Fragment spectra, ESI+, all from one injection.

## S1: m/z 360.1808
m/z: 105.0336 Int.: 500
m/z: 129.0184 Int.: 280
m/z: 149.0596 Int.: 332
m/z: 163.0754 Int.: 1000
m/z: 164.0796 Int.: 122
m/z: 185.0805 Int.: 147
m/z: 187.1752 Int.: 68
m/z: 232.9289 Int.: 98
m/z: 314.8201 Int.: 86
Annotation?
Ion C20H26NO5+, likely [M+NH4]+ of C20H22O5; structure open. Likely class: Benzene and substituted derivatives. Confidence 0.94. Retention 0.1 min.
Assigned peaks: 105.0336 = C7H5O+ | 129.0184 = C5H5O4+ | 149.0596 = C9H9O2+ | 163.0754 = C10H11O2+ loss of C10H15NO3 | 185.0805 = C9H13O4+ loss of C11H13NO
Possible structures for C20H22O5 [M+NH4]+ (probability): Di(propylene glycol) dibenzoate, CC(COCC(C)OC(=O)c1ccccc1)OC(=O)c1ccccc1 0.30 | 2-(2-benzoyloxypropoxy)propyl benzoate, CC(COC(=O)c1ccccc1)OCC(C)OC(=O)c1ccccc1 0.14 | 3-(3-benzoyloxypropoxy)propyl benzoate, O=C(OCCCOCCCOC(=O)c1ccccc1)c1ccccc1 0.08 | 2-(1-benzoyloxypropan-2-yloxy)propyl benzoate, CC(COC(=O)c1ccccc1)OC(C)COC(=O)c1ccccc1 0.07 | not listed 0.41

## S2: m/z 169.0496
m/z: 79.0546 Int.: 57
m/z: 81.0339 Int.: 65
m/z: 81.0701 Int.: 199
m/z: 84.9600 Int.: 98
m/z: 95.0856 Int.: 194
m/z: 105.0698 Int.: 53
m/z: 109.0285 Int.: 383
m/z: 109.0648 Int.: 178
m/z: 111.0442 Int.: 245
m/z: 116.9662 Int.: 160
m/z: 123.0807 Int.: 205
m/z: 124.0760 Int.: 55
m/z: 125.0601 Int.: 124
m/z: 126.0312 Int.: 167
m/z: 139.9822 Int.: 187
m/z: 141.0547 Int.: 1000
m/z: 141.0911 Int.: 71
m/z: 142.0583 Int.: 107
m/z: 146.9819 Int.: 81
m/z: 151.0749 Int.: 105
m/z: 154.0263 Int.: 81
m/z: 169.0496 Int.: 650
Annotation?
Ion C8H9O4+, likely [M+H]+ of C8H8O4; structure open. Confidence 0.95. Retention 0.1 min.
Assigned peaks: 79.0546 = C6H7+ loss of C2H2O4 | 81.0339 = C5H5O+ loss of C3H4O3 | 81.0701 = C6H9+ loss of C2O4 | 109.0285 = C6H5O2+ loss of C2H4O2 | 111.0442 = C6H7O2+ loss of C2H2O2 | 125.0601 = C7H9O2+ loss of CO2 | 126.0312 = C6H6O3+• | 141.0547 = C7H9O3+ loss of CO | 169.0496 = C8H9O4+ (precursor)
Possible structures for C8H8O4 [M+H]+ (probability): 2,6-Dimethoxyquinone, COC1=CC(=O)C=C(OC)C1=O 0.17 | 2,5-Dimethoxy-1,4-benzoquinone, COC1=CC(=O)C(OC)=CC1=O 0.10 | 4,5-dimethoxycyclohexa-3,5-diene-1,2-dione, COC1=CC(=O)C(=O)C=C1OC 0.04 | 3,5-dimethoxycyclohexa-3,5-diene-1,2-dione, COC1=CC(=O)C(=O)C(OC)=C1 0.04 | 2,3-Dimethoxy-1,4-benzoquinone, COC1=C(OC)C(=O)C=CC1=O 0.03 | not listed 0.62

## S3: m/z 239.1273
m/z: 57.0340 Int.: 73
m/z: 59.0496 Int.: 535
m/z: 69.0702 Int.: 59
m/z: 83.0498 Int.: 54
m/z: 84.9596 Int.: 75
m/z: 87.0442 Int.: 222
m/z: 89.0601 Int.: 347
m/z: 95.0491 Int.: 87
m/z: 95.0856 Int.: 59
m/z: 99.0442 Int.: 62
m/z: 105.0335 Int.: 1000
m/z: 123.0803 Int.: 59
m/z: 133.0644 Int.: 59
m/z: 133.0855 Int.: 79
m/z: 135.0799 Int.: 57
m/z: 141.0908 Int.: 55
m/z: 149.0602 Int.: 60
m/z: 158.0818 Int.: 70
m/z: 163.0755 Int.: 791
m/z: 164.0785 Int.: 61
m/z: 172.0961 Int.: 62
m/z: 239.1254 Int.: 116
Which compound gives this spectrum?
Ion C13H19O4+, likely [M+H]+ of C13H18O4; structure open. Confidence 0.94. Retention 0.1 min.
Assigned peaks: 57.0340 = C3H5O+ loss of C10H14O3 | 59.0496 = C3H7O+ loss of C10H12O3 | 69.0702 = C5H9+ loss of C8H10O4 | 83.0498 = C5H7O+ loss of C8H12O3 | 87.0442 = C4H7O2+ loss of C9H12O2 | 89.0601 = C4H9O2+ loss of C9H10O2 | 95.0491 = C6H7O+ loss of C7H12O3 | 95.0856 = C7H11+ loss of C6H8O4 | 99.0442 = C5H7O2+ loss of C8H12O2 | 105.0335 = C7H5O+ loss of C6H14O3 | 123.0803 = C8H11O+ loss of C5H8O3 | 133.0644 = C9H9O+ loss of C4H10O3 | 133.0855 = C6H13O3+ loss of C7H6O | 135.0799 = C9H11O+ loss of C4H8O3 | 141.0908 = C8H13O2+ loss of C5H6O2 | 149.0602 = C9H9O2+ loss of C4H10O2 | 163.0755 = C10H11O2+ loss of C3H8O2 | 239.1254 = C13H19O4+ (precursor)
Possible structures for C13H18O4 [M+H]+ (probability): 2-[2-(2-methoxyethoxy)ethoxy]-1-phenylethanone, COCCOCCOCC(=O)c1ccccc1 0.14 | 1-(2-hydroxypropoxy)propan-2-yl benzoate, CC(O)COCC(C)OC(=O)c1ccccc1 0.09 | not listed 0.77

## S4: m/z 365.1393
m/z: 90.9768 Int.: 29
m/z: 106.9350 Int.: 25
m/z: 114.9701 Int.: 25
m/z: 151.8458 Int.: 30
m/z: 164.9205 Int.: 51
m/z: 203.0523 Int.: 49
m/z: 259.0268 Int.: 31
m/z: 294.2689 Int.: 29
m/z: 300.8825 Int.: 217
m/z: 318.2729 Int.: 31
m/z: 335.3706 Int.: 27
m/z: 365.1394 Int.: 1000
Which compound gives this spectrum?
Unassigned. Retention 0.3 min.

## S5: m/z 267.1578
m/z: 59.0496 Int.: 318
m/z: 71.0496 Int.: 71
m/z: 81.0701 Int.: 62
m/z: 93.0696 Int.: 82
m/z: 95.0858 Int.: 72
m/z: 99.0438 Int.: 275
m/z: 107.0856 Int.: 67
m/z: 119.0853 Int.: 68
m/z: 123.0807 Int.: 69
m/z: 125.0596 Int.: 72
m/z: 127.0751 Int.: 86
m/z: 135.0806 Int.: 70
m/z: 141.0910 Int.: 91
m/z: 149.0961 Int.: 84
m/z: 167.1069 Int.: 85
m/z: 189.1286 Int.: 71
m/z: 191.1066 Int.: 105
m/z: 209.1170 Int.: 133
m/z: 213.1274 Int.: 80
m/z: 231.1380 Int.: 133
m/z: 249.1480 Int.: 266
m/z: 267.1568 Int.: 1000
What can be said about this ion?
Unknown. Retention 0.4 min.

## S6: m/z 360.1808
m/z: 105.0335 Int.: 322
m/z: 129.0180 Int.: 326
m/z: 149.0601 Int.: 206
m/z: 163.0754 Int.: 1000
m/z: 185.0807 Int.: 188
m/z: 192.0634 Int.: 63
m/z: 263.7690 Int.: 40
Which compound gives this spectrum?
Ion C20H26NO5+, likely [M+NH4]+ of C20H22O5; structure open. Likely class: Benzene and substituted derivatives. Confidence 0.94. Retention 0.4 min.
Assigned peaks: 105.0335 = C7H5O+ | 129.0180 = C5H5O4+ | 149.0601 = C9H9O2+ | 163.0754 = C10H11O2+ loss of C10H15NO3 | 185.0807 = C9H13O4+ loss of C11H13NO
Possible structures for C20H22O5 [M+NH4]+ (probability): Di(propylene glycol) dibenzoate, CC(COCC(C)OC(=O)c1ccccc1)OC(=O)c1ccccc1 0.30 | 2-(2-benzoyloxypropoxy)propyl benzoate, CC(COC(=O)c1ccccc1)OCC(C)OC(=O)c1ccccc1 0.14 | 3-(3-benzoyloxypropoxy)propyl benzoate, O=C(OCCCOCCCOC(=O)c1ccccc1)c1ccccc1 0.08 | 2-(1-benzoyloxypropan-2-yloxy)propyl benzoate, CC(COC(=O)c1ccccc1)OC(C)COC(=O)c1ccccc1 0.07 | not listed 0.41

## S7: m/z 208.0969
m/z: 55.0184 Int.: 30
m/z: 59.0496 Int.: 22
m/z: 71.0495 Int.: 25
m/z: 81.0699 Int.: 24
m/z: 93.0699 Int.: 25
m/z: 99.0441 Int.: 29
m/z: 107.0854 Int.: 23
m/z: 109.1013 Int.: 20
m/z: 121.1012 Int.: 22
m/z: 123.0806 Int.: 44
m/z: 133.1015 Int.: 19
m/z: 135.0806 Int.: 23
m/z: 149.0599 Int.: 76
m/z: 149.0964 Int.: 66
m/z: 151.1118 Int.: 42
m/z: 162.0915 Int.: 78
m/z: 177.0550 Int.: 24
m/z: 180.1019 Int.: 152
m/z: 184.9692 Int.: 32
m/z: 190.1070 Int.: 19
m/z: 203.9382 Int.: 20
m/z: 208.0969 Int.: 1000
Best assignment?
Ion C11H14NO3+, likely [M+H]+ of C11H13NO3; structure open. Confidence 0.74. Retention 0.5 min.
Assigned peaks: 55.0184 = C3H3O+ loss of C8H11NO2 | 59.0496 = C3H7O+ loss of C8H7NO2 | 71.0495 = C4H7O+ loss of C7H7NO2 | 81.0699 = C6H9+ loss of C5H5NO3 | 93.0699 = C7H9+ loss of C4H5NO3 | 99.0441 = C5H7O2+ loss of C6H7NO | 107.0854 = C8H11+ loss of C3H3NO3 | 109.1013 = C8H13+ loss of C3HNO3 | 121.1012 = C9H13+ loss of C2HNO3 | 123.0806 = C8H11O+ loss of C3H3NO2 | 133.1015 = C10H13+ loss of CHNO3 | 135.0806 = C9H11O+ loss of C2H3NO2 | 149.0599 = C9H9O2+ loss of C2H5NO | 149.0964 = C10H13O+ loss of CHNO2 | 162.0915 = C10H12NO+ loss of CH2O2 | 177.0550 = C10H9O3+ loss of CH5N | 180.1019 = C10H14NO2+ loss of CO | 208.0969 = C11H14NO3+ (precursor)

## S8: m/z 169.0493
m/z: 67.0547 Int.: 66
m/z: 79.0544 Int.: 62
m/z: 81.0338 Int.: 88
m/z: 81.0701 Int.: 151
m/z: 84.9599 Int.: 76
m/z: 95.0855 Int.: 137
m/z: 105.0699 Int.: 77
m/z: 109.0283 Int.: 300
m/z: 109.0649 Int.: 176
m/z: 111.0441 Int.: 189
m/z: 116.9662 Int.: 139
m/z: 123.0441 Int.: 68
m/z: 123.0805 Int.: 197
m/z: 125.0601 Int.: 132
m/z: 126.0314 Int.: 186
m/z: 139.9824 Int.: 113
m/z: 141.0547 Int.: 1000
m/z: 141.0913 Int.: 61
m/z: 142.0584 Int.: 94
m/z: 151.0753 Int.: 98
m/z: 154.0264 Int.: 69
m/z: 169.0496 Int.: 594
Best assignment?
Ion C8H9O4+, likely [M+H]+ of C8H8O4; structure open. Confidence 0.95. Retention 0.7 min.
Assigned peaks: 67.0547 = C5H7+ loss of C3H2O4 | 79.0544 = C6H7+ loss of C2H2O4 | 81.0338 = C5H5O+ loss of C3H4O3 | 81.0701 = C6H9+ loss of C2O4 | 109.0283 = C6H5O2+ loss of C2H4O2 | 111.0441 = C6H7O2+ loss of C2H2O2 | 123.0441 = C7H7O2+ loss of CH2O2 | 125.0601 = C7H9O2+ loss of CO2 | 126.0314 = C6H6O3+• | 141.0547 = C7H9O3+ loss of CO | 169.0496 = C8H9O4+ (precursor)
Possible structures for C8H8O4 [M+H]+ (probability): 2,6-Dimethoxyquinone, COC1=CC(=O)C=C(OC)C1=O 0.17 | 2,5-Dimethoxy-1,4-benzoquinone, COC1=CC(=O)C(OC)=CC1=O 0.10 | 4,5-dimethoxycyclohexa-3,5-diene-1,2-dione, COC1=CC(=O)C(=O)C=C1OC 0.04 | 3,5-dimethoxycyclohexa-3,5-diene-1,2-dione, COC1=CC(=O)C(=O)C(OC)=C1 0.04 | 2,3-Dimethoxy-1,4-benzoquinone, COC1=C(OC)C(=O)C=CC1=O 0.03 | not listed 0.62

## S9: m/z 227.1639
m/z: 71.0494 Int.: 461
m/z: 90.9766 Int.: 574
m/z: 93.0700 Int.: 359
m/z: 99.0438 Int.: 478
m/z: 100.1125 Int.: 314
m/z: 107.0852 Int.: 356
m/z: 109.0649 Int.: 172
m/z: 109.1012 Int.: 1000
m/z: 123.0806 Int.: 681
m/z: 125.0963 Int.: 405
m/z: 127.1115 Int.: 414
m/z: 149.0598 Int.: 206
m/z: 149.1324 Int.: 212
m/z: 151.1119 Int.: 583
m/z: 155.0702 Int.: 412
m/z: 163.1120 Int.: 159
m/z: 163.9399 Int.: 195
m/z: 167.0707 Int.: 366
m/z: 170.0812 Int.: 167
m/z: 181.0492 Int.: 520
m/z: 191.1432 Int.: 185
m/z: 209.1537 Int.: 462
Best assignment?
Ion C13H23O3+, likely [M+H]+ of C13H22O3; structure open. Confidence 0.96. Retention 0.7 min.
Assigned peaks: 71.0494 = C4H7O+ loss of C9H16O2 | 93.0700 = C7H9+ loss of C6H14O3 | 99.0438 = C5H7O2+ loss of C8H16O | 107.0852 = C8H11+ loss of C5H12O3 | 109.0649 = C7H9O+ loss of C6H14O2 | 109.1012 = C8H13+ loss of C5H10O3 | 123.0806 = C8H11O+ loss of C5H12O2 | 125.0963 = C8H13O+ loss of C5H10O2 | 127.1115 = C8H15O+ loss of C5H8O2 | 149.1324 = C11H17+ loss of C2H6O3 | 151.1119 = C10H15O+ loss of C3H8O2 | 155.0702 = C8H11O3+ loss of C5H12 | 163.1120 = C11H15O+ loss of C2H8O2 | 191.1432 = C13H19O+ loss of 2 H2O | 209.1537 = C13H21O2+ loss of H2O

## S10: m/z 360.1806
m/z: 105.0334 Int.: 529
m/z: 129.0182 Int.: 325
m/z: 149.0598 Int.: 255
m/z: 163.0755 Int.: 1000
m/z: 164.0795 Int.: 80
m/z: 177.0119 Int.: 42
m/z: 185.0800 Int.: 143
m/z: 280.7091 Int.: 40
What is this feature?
Ion C20H26NO5+, likely [M+NH4]+ of C20H22O5; structure open. Likely class: Benzene and substituted derivatives. Confidence 0.95. Retention 0.8 min.
Assigned peaks: 105.0334 = C7H5O+ | 129.0182 = C5H5O4+ | 149.0598 = C9H9O2+ | 163.0755 = C10H11O2+ loss of C10H15NO3 | 185.0800 = C9H13O4+ loss of C11H13NO
Possible structures for C20H22O5 [M+NH4]+ (probability): Di(propylene glycol) dibenzoate, CC(COCC(C)OC(=O)c1ccccc1)OC(=O)c1ccccc1 0.30 | 2-(2-benzoyloxypropoxy)propyl benzoate, CC(COC(=O)c1ccccc1)OCC(C)OC(=O)c1ccccc1 0.14 | 3-(3-benzoyloxypropoxy)propyl benzoate, O=C(OCCCOCCCOC(=O)c1ccccc1)c1ccccc1 0.08 | 2-(1-benzoyloxypropan-2-yloxy)propyl benzoate, CC(COC(=O)c1ccccc1)OC(C)COC(=O)c1ccccc1 0.07 | not listed 0.41

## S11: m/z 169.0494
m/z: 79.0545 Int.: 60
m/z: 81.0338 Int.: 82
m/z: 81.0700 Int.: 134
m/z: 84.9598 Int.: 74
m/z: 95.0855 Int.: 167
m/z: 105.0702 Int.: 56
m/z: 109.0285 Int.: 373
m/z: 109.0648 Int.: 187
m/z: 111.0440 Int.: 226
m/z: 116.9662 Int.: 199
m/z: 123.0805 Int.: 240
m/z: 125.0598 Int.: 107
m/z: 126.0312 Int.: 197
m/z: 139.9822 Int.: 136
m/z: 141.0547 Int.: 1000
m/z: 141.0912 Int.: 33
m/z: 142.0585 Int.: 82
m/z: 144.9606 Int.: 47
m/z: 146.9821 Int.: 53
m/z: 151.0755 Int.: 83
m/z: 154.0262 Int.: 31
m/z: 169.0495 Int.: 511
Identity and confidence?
Ion C8H9O4+, likely [M+H]+ of C8H8O4; structure open. Confidence 0.95. Retention 0.8 min.
Assigned peaks: 79.0545 = C6H7+ loss of C2H2O4 | 81.0338 = C5H5O+ loss of C3H4O3 | 81.0700 = C6H9+ loss of C2O4 | 109.0285 = C6H5O2+ loss of C2H4O2 | 111.0440 = C6H7O2+ loss of C2H2O2 | 125.0598 = C7H9O2+ loss of CO2 | 126.0312 = C6H6O3+• | 141.0547 = C7H9O3+ loss of CO | 169.0495 = C8H9O4+ (precursor)
Possible structures for C8H8O4 [M+H]+ (probability): 2,6-Dimethoxyquinone, COC1=CC(=O)C=C(OC)C1=O 0.17 | 2,5-Dimethoxy-1,4-benzoquinone, COC1=CC(=O)C(OC)=CC1=O 0.10 | 4,5-dimethoxycyclohexa-3,5-diene-1,2-dione, COC1=CC(=O)C(=O)C=C1OC 0.04 | 3,5-dimethoxycyclohexa-3,5-diene-1,2-dione, COC1=CC(=O)C(=O)C(OC)=C1 0.04 | 2,3-Dimethoxy-1,4-benzoquinone, COC1=C(OC)C(=O)C=CC1=O 0.03 | not listed 0.62

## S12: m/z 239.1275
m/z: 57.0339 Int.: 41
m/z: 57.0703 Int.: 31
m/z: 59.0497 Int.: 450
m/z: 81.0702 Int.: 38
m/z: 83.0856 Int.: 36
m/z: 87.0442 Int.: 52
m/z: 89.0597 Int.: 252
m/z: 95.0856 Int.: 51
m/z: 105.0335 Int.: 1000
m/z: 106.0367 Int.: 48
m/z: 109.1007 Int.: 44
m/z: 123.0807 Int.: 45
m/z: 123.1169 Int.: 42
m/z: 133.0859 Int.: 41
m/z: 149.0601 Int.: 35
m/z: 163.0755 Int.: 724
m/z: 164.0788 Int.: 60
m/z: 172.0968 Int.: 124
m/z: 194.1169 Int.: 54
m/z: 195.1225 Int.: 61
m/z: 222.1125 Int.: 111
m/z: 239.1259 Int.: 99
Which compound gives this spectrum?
Ion C13H19O4+, likely [M+H]+ of C13H18O4; structure open. Confidence 0.95. Retention 0.8 min.
Assigned peaks: 57.0339 = C3H5O+ loss of C10H14O3 | 59.0497 = C3H7O+ loss of C10H12O3 | 87.0442 = C4H7O2+ loss of C9H12O2 | 89.0597 = C4H9O2+ loss of C9H10O2 | 95.0856 = C7H11+ loss of C6H8O4 | 105.0335 = C7H5O+ loss of C6H14O3 | 109.1007 = C8H13+ loss of C5H6O4 | 123.0807 = C8H11O+ loss of C5H8O3 | 123.1169 = C9H15+ loss of C4H4O4 | 133.0859 = C6H13O3+ loss of C7H6O | 163.0755 = C10H11O2+ loss of C3H8O2 | 239.1259 = C13H19O4+ (precursor)
Possible structures for C13H18O4 [M+H]+ (probability): 2-[2-(2-methoxyethoxy)ethoxy]-1-phenylethanone, COCCOCCOCC(=O)c1ccccc1 0.14 | 1-(2-hydroxypropoxy)propan-2-yl benzoate, CC(O)COCC(C)OC(=O)c1ccccc1 0.09 | not listed 0.77

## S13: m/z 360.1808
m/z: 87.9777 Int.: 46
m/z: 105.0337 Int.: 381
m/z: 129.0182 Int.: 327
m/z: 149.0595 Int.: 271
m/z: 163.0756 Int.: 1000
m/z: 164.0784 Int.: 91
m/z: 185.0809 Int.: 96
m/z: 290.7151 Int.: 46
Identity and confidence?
Ion C20H26NO5+, likely [M+NH4]+ of C20H22O5; structure open. Confidence 0.95. Retention 0.9 min.
Assigned peaks: 105.0337 = C7H5O+ | 129.0182 = C5H5O4+ | 149.0595 = C9H9O2+ | 163.0756 = C10H11O2+ loss of C10H15NO3 | 185.0809 = C9H13O4+ loss of C11H13NO
Possible structures for C20H22O5 [M+NH4]+ (probability): Di(propylene glycol) dibenzoate, CC(COCC(C)OC(=O)c1ccccc1)OC(=O)c1ccccc1 0.30 | 2-(2-benzoyloxypropoxy)propyl benzoate, CC(COC(=O)c1ccccc1)OCC(C)OC(=O)c1ccccc1 0.14 | 3-(3-benzoyloxypropoxy)propyl benzoate, O=C(OCCCOCCCOC(=O)c1ccccc1)c1ccccc1 0.08 | 2-(1-benzoyloxypropan-2-yloxy)propyl benzoate, CC(COC(=O)c1ccccc1)OC(C)COC(=O)c1ccccc1 0.07 | not listed 0.41

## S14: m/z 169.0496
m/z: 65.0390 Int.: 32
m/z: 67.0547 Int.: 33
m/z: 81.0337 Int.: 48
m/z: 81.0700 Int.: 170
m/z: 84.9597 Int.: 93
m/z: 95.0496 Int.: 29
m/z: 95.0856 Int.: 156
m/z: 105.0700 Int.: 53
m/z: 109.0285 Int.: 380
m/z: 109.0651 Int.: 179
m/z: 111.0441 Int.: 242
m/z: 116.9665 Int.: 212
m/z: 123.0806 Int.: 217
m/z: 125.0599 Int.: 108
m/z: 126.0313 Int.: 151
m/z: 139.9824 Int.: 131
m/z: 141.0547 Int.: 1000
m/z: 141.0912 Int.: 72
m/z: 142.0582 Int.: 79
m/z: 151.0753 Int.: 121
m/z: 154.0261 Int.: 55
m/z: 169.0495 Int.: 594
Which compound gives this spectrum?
Ion C8H9O4+, likely [M+H]+ of C8H8O4; structure open. Confidence 0.95. Retention 1.0 min.
Assigned peaks: 81.0337 = C5H5O+ loss of C3H4O3 | 81.0700 = C6H9+ loss of C2O4 | 109.0285 = C6H5O2+ loss of C2H4O2 | 111.0441 = C6H7O2+ loss of C2H2O2 | 125.0599 = C7H9O2+ loss of CO2 | 126.0313 = C6H6O3+• | 141.0547 = C7H9O3+ loss of CO | 169.0495 = C8H9O4+ (precursor)
Possible structures for C8H8O4 [M+H]+ (probability): 2,6-Dimethoxyquinone, COC1=CC(=O)C=C(OC)C1=O 0.17 | 2,5-Dimethoxy-1,4-benzoquinone, COC1=CC(=O)C(OC)=CC1=O 0.10 | 4,5-dimethoxycyclohexa-3,5-diene-1,2-dione, COC1=CC(=O)C(=O)C=C1OC 0.04 | 3,5-dimethoxycyclohexa-3,5-diene-1,2-dione, COC1=CC(=O)C(=O)C(OC)=C1 0.04 | 2,3-Dimethoxy-1,4-benzoquinone, COC1=C(OC)C(=O)C=CC1=O 0.03 | not listed 0.62

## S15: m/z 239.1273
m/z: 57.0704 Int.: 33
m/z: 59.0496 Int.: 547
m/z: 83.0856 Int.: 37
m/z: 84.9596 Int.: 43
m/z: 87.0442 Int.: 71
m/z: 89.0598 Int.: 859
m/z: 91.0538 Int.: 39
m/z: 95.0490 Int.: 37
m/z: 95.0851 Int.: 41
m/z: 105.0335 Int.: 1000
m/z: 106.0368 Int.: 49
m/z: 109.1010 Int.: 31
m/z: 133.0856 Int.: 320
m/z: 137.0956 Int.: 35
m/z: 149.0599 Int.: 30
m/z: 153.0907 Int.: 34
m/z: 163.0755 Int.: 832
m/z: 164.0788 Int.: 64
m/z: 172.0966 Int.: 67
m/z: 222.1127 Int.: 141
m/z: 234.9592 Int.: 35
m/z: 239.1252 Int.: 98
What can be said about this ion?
Ion C13H19O4+, likely [M+H]+ of C13H18O4; structure open. Confidence 0.94. Retention 1.1 min.
Assigned peaks: 59.0496 = C3H7O+ loss of C10H12O3 | 87.0442 = C4H7O2+ loss of C9H12O2 | 89.0598 = C4H9O2+ loss of C9H10O2 | 95.0851 = C7H11+ loss of C6H8O4 | 105.0335 = C7H5O+ loss of C6H14O3 | 133.0856 = C6H13O3+ loss of C7H6O | 163.0755 = C10H11O2+ loss of C3H8O2 | 239.1252 = C13H19O4+ (precursor)
Possible structures for C13H18O4 [M+H]+ (probability): 2-[2-(2-methoxyethoxy)ethoxy]-1-phenylethanone, COCCOCCOCC(=O)c1ccccc1 0.14 | 1-(2-hydroxypropoxy)propan-2-yl benzoate, CC(O)COCC(C)OC(=O)c1ccccc1 0.09 | not listed 0.77

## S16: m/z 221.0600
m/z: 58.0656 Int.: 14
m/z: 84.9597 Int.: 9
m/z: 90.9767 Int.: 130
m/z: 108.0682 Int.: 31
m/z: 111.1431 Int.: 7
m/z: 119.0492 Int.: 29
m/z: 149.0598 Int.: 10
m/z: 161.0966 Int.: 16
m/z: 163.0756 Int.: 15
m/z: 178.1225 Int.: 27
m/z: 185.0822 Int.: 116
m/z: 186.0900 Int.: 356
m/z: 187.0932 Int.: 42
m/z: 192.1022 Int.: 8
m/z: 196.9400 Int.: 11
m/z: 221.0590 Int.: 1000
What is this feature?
Ion C10H10ClN4+, likely [M+H]+ of C10H9ClN4; structure open. Confidence 0.91. Retention 1.1 min.
Assigned peaks: 185.0822 = C10H9N4+ loss of HCl | 186.0900 = C10H10N4+• | 221.0590 = C10H10ClN4+ (precursor)
Possible structures for C10H9ClN4 [M+H]+ (probability): 4-N-(5-chloropyrimidin-2-yl)benzene-1,4-diamine, Nc1ccc(Nc2ncc(Cl)cn2)cc1 0.27 | Nc1ccc(Nc2nccc(Cl)n2)cc1 (in silico) 0.12 | 4-N-(6-chloropyridazin-3-yl)benzene-1,4-diamine, Nc1ccc(Nc2ccc(Cl)nn2)cc1 0.03 | not listed 0.58

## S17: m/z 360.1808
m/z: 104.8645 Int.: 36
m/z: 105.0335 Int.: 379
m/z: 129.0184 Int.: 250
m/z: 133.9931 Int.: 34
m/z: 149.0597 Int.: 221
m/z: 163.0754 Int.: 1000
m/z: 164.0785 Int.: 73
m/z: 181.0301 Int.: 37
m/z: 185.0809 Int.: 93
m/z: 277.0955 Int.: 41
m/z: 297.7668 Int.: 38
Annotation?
Ion C20H26NO5+, likely [M+NH4]+ of C20H22O5; structure open. Confidence 0.95. Retention 1.1 min.
Assigned peaks: 105.0335 = C7H5O+ | 129.0184 = C5H5O4+ | 149.0597 = C9H9O2+ | 163.0754 = C10H11O2+ loss of C10H15NO3 | 185.0809 = C9H13O4+ loss of C11H13NO
Possible structures for C20H22O5 [M+NH4]+ (probability): Di(propylene glycol) dibenzoate, CC(COCC(C)OC(=O)c1ccccc1)OC(=O)c1ccccc1 0.30 | 2-(2-benzoyloxypropoxy)propyl benzoate, CC(COC(=O)c1ccccc1)OCC(C)OC(=O)c1ccccc1 0.14 | 3-(3-benzoyloxypropoxy)propyl benzoate, O=C(OCCCOCCCOC(=O)c1ccccc1)c1ccccc1 0.08 | 2-(1-benzoyloxypropan-2-yloxy)propyl benzoate, CC(COC(=O)c1ccccc1)OC(C)COC(=O)c1ccccc1 0.07 | not listed 0.41

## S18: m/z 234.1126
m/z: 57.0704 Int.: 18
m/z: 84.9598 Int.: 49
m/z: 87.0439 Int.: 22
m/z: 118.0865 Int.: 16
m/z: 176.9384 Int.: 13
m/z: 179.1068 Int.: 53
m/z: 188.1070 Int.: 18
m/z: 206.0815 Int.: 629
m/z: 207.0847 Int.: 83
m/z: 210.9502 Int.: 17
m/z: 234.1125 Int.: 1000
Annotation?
Best ion formula, uncertain: C13H16NO3+. Confidence 0.60. Retention 1.2 min.
Assigned peaks: 179.1068 = C11H15O2+ loss of C2HNO | 206.0815 = C11H12NO3+ loss of C2H4 | 234.1125 = C13H16NO3+ (precursor)

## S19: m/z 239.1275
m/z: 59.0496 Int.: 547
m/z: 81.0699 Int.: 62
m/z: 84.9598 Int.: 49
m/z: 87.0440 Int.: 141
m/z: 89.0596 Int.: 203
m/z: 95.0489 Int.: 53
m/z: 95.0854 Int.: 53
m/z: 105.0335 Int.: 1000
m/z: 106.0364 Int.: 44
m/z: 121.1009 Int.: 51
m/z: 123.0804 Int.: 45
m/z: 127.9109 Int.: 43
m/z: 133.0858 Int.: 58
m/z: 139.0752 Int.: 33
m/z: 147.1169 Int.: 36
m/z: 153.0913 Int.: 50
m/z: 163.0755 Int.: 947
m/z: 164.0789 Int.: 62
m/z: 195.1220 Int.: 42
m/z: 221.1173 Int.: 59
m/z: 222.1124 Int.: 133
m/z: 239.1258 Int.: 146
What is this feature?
Ion C13H19O4+, likely [M+H]+ of C13H18O4; structure open. Confidence 0.95. Retention 1.2 min.
Assigned peaks: 59.0496 = C3H7O+ loss of C10H12O3 | 81.0699 = C6H9+ loss of C7H10O4 | 87.0440 = C4H7O2+ loss of C9H12O2 | 89.0596 = C4H9O2+ loss of C9H10O2 | 95.0489 = C6H7O+ loss of C7H12O3 | 95.0854 = C7H11+ loss of C6H8O4 | 105.0335 = C7H5O+ loss of C6H14O3 | 121.1009 = C9H13+ loss of C4H6O4 | 123.0804 = C8H11O+ loss of C5H8O3 | 133.0858 = C6H13O3+ loss of C7H6O | 153.0913 = C9H13O2+ loss of C4H6O2 | 163.0755 = C10H11O2+ loss of C3H8O2 | 221.1173 = C13H17O3+ loss of H2O | 239.1258 = C13H19O4+ (precursor)
Possible structures for C13H18O4 [M+H]+ (probability): 2-[2-(2-methoxyethoxy)ethoxy]-1-phenylethanone, COCCOCCOCC(=O)c1ccccc1 0.14 | 1-(2-hydroxypropoxy)propan-2-yl benzoate, CC(O)COCC(C)OC(=O)c1ccccc1 0.09 | not listed 0.77

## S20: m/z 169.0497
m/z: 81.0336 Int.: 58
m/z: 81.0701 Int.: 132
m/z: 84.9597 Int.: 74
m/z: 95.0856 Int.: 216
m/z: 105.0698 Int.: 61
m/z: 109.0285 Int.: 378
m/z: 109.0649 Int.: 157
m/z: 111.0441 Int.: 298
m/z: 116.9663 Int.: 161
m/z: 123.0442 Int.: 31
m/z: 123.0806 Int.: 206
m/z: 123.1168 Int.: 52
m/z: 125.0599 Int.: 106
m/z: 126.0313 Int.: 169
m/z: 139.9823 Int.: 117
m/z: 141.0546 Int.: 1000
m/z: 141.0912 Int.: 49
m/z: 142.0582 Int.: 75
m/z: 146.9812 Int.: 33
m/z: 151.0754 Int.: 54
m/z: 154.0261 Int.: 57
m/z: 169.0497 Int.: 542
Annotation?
Ion C8H9O4+, likely [M+H]+ of C8H8O4; structure open. Confidence 0.92. Retention 1.2 min.
Assigned peaks: 81.0336 = C5H5O+ loss of C3H4O3 | 81.0701 = C6H9+ loss of C2O4 | 109.0285 = C6H5O2+ loss of C2H4O2 | 111.0441 = C6H7O2+ loss of C2H2O2 | 125.0599 = C7H9O2+ loss of CO2 | 126.0313 = C6H6O3+• | 141.0546 = C7H9O3+ loss of CO | 169.0497 = C8H9O4+ (precursor)
Possible structures for C8H8O4 [M+H]+ (probability): 2,6-Dimethoxyquinone, COC1=CC(=O)C=C(OC)C1=O 0.16 | 2,5-Dimethoxy-1,4-benzoquinone, COC1=CC(=O)C(OC)=CC1=O 0.13 | 3,5-dimethoxycyclohexa-3,5-diene-1,2-dione, COC1=CC(=O)C(=O)C(OC)=C1 0.04 | 4,5-dimethoxycyclohexa-3,5-diene-1,2-dione, COC1=CC(=O)C(=O)C=C1OC 0.03 | not listed 0.64

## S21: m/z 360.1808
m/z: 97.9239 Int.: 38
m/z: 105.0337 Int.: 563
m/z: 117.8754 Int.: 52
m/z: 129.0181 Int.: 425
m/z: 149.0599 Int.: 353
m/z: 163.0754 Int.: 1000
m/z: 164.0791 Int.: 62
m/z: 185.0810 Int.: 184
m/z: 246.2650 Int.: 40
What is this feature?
Ion C20H26NO5+, likely [M+NH4]+ of C20H22O5; structure open. Confidence 0.95. Retention 1.3 min.
Assigned peaks: 105.0337 = C7H5O+ | 129.0181 = C5H5O4+ | 149.0599 = C9H9O2+ | 163.0754 = C10H11O2+ loss of C10H15NO3 | 185.0810 = C9H13O4+ loss of C11H13NO
Possible structures for C20H22O5 [M+NH4]+ (probability): Di(propylene glycol) dibenzoate, CC(COCC(C)OC(=O)c1ccccc1)OC(=O)c1ccccc1 0.30 | 2-(2-benzoyloxypropoxy)propyl benzoate, CC(COC(=O)c1ccccc1)OCC(C)OC(=O)c1ccccc1 0.14 | 3-(3-benzoyloxypropoxy)propyl benzoate, O=C(OCCCOCCCOC(=O)c1ccccc1)c1ccccc1 0.08 | 2-(1-benzoyloxypropan-2-yloxy)propyl benzoate, CC(COC(=O)c1ccccc1)OC(C)COC(=O)c1ccccc1 0.07 | not listed 0.41

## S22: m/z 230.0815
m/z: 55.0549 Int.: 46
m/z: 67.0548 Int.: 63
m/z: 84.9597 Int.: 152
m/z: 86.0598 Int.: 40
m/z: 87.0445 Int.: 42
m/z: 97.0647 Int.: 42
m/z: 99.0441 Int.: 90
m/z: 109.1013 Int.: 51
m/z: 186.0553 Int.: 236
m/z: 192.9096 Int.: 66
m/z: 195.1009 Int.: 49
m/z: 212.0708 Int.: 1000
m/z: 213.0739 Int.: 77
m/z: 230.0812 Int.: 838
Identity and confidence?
Ion C13H12NO3+, likely [M+H]+ of C13H11NO3; structure open. Confidence 0.92. Retention 1.3 min.
Assigned peaks: 55.0549 = C4H7+ loss of C9H5NO3 | 67.0548 = C5H7+ loss of C8H5NO3 | 87.0445 = C4H7O2+ loss of C9H5NO | 99.0441 = C5H7O2+ loss of C8H5NO | 186.0553 = C11H8NO2+ loss of C2H4O | 212.0708 = C13H10NO2+ loss of H2O | 230.0812 = C13H12NO3+ (precursor)

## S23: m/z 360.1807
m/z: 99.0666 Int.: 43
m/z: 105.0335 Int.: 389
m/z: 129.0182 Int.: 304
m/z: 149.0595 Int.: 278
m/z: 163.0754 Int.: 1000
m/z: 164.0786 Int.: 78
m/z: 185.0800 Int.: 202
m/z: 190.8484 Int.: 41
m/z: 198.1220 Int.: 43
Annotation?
Ion C20H26NO5+, likely [M+NH4]+ of C20H22O5; structure open. Confidence 0.95. Retention 1.4 min.
Assigned peaks: 105.0335 = C7H5O+ | 129.0182 = C5H5O4+ | 149.0595 = C9H9O2+ | 163.0754 = C10H11O2+ loss of C10H15NO3 | 185.0800 = C9H13O4+ loss of C11H13NO
Possible structures for C20H22O5 [M+NH4]+ (probability): Di(propylene glycol) dibenzoate, CC(COCC(C)OC(=O)c1ccccc1)OC(=O)c1ccccc1 0.30 | 2-(2-benzoyloxypropoxy)propyl benzoate, CC(COC(=O)c1ccccc1)OCC(C)OC(=O)c1ccccc1 0.14 | 3-(3-benzoyloxypropoxy)propyl benzoate, O=C(OCCCOCCCOC(=O)c1ccccc1)c1ccccc1 0.08 | 2-(1-benzoyloxypropan-2-yloxy)propyl benzoate, CC(COC(=O)c1ccccc1)OC(C)COC(=O)c1ccccc1 0.07 | not listed 0.41

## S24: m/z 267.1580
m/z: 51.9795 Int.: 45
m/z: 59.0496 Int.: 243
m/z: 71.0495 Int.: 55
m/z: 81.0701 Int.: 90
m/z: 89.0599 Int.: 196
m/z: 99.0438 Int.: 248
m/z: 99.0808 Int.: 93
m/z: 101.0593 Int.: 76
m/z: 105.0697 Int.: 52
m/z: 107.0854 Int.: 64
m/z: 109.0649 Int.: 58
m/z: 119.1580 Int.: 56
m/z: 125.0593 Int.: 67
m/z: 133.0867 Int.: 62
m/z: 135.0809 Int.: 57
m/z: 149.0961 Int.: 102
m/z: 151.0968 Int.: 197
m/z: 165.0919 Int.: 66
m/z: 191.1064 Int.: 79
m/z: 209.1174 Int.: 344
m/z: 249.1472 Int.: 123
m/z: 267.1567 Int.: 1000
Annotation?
No annotation. Retention 1.6 min.

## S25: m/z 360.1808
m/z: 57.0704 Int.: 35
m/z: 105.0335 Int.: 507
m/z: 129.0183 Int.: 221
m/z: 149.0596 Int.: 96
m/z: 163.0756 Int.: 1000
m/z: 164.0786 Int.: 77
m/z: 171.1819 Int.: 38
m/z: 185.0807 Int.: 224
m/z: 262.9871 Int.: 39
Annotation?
Ion C20H26NO5+, likely [M+NH4]+ of C20H22O5; structure open. Likely class: Benzene and substituted derivatives. Confidence 0.95. Retention 1.8 min.
Assigned peaks: 105.0335 = C7H5O+ | 129.0183 = C5H5O4+ | 149.0596 = C9H9O2+ | 163.0756 = C10H11O2+ loss of C10H15NO3 | 185.0807 = C9H13O4+ loss of C11H13NO
Possible structures for C20H22O5 [M+NH4]+ (probability): Di(propylene glycol) dibenzoate, CC(COCC(C)OC(=O)c1ccccc1)OC(=O)c1ccccc1 0.30 | 2-(2-benzoyloxypropoxy)propyl benzoate, CC(COC(=O)c1ccccc1)OCC(C)OC(=O)c1ccccc1 0.14 | 3-(3-benzoyloxypropoxy)propyl benzoate, O=C(OCCCOCCCOC(=O)c1ccccc1)c1ccccc1 0.08 | 2-(1-benzoyloxypropan-2-yloxy)propyl benzoate, CC(COC(=O)c1ccccc1)OC(C)COC(=O)c1ccccc1 0.07 | not listed 0.41

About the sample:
Species: Homo sapiens
Acquired on: Q Exactive
Run type: standard
Extract: ethanol-water (9:1)
Method: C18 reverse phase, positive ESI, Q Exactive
Keywords: SEED, untargeted metabolomics, fecal
Repository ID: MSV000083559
